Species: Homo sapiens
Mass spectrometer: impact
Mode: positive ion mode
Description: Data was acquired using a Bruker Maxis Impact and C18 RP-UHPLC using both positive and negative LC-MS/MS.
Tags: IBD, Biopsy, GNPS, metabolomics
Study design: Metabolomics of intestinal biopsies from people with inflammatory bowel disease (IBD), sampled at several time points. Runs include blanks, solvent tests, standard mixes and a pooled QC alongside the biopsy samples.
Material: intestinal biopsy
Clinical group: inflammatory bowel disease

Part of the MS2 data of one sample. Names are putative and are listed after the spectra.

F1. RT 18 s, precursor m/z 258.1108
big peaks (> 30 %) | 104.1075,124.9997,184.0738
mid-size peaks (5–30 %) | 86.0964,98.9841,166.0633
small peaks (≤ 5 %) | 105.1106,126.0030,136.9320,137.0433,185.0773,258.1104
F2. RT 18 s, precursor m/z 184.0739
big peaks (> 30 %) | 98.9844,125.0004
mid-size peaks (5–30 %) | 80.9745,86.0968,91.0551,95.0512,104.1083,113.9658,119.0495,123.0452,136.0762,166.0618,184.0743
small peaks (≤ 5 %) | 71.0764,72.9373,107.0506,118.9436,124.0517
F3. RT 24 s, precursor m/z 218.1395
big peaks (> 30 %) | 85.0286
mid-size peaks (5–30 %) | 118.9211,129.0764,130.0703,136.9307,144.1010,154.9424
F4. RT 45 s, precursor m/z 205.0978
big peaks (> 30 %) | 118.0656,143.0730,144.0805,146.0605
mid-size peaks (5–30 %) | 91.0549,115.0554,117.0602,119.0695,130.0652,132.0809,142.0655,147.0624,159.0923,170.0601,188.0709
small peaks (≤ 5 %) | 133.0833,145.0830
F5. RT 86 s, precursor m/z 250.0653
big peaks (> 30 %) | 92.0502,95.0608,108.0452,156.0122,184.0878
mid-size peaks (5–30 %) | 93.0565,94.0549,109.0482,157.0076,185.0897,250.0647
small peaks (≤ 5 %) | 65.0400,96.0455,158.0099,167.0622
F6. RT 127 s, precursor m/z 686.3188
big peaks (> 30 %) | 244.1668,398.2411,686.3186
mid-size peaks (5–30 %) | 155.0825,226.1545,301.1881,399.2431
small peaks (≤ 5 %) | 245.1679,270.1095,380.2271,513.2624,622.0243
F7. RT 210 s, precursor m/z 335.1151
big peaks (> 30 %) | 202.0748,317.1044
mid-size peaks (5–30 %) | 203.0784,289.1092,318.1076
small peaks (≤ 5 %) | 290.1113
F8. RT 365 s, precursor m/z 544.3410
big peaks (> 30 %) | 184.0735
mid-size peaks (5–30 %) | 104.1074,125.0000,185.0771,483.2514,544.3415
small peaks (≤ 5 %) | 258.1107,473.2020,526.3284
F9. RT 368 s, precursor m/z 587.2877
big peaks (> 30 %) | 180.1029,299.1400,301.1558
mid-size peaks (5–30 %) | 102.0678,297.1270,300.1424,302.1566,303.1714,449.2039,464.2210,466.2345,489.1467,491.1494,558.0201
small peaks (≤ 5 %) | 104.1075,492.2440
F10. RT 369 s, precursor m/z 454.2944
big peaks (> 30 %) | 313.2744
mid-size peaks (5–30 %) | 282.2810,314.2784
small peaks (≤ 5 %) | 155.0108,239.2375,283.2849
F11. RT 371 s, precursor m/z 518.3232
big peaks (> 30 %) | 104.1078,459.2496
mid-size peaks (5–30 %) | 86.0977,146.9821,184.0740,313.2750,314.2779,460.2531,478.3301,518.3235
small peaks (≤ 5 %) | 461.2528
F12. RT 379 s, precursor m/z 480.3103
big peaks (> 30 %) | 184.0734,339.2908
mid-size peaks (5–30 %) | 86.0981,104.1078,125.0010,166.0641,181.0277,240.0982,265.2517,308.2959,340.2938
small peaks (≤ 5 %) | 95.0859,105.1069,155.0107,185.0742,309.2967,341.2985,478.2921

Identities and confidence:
F1 (258.1108): [M+H]+ of Glycero-3-phosphocholine (C8H20NO6P); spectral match. C[N+](C)(C)CCOP(=O)([O-])OCC(O)CO
F2 (184.0739): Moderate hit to Phosphocholine, [N+](C)(C)(C)CCOP(=O)(O)O; C5H15NO4P as [M]+. The formula is firmer than the structure. Possibly an in-source product of F1.
F3 (218.1395): Composition C10H20NO4+; not identified further.
F4 (205.0978): [M+H]+, C11H12N2O2, NC(Cc1c[nH]c2ccccc12)C(=O)O, Tryptophan [level 2]
F5 (250.0653): [M+H]+, C11H11N3O2S, Nc1ccc(S(=O)(=O)Nc2ccccn2)cc1, Sulfapyridine [level 2]
F6 (686.3188): Likely formula C29H47N7O10S ([M+H]+, ion C29H48N7O10S+). Confidence 0.94.
Ranked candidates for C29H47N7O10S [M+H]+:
CSCCC(NC(C)=O)C(=O)NC(CC(=O)O)C(=O)N1CCCC1C(=O)NCC(=O)N1CCCC1C(=O)NC(CCCCN)C(=O)O (in silico): 0.21
none of these: 0.79
F7 (335.1151): Likely formula C18H14N4O3 ([M+H]+, ion C18H15N4O3+).
Ranked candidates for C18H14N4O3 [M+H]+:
N=c1ccccn1-c1ccc(N=Nc2ccc(O)c(C(=O)O)c2)cc1: 0.41
none of these: 0.59
F8 (544.3410): Level 3: LPC 20:4 | C28H50NO7P | [M+H]+. The chain is known only by its carbons and double bonds.
F9 (587.2877): Fragments: 466.2345 C26H32N3O5+, 301.1558 C17H21N2O3+, 299.1400 C17H19N2O3+, 180.1029 C10H14NO2+. Likely formula C33H38N4O6 ([M+H]+, ion C33H39N4O6+). Class: Tetrapyrroles and derivatives. Confidence 0.95.
Ranked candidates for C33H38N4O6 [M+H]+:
C=CC1=C(C)C(=Cc2[nH]c(Cc3[nH]c(CC4NC(=O)C(C)=C4C=C)c(C)c3CCC(=O)O)c(CCC(=O)O)c2C)NC1=O: 0.44
none of these: 0.56
F10 (454.2944): lysophosphatidylethanolamine; LPE 16:0; C21H44NO7P; [M+H]+.
F11 (518.3232): [M+Na]+ of C24H50NO7P. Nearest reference: LPC 16:0; the fit is partial.
F12 (480.3103): Composition C23H47NO7P+; not identified further.
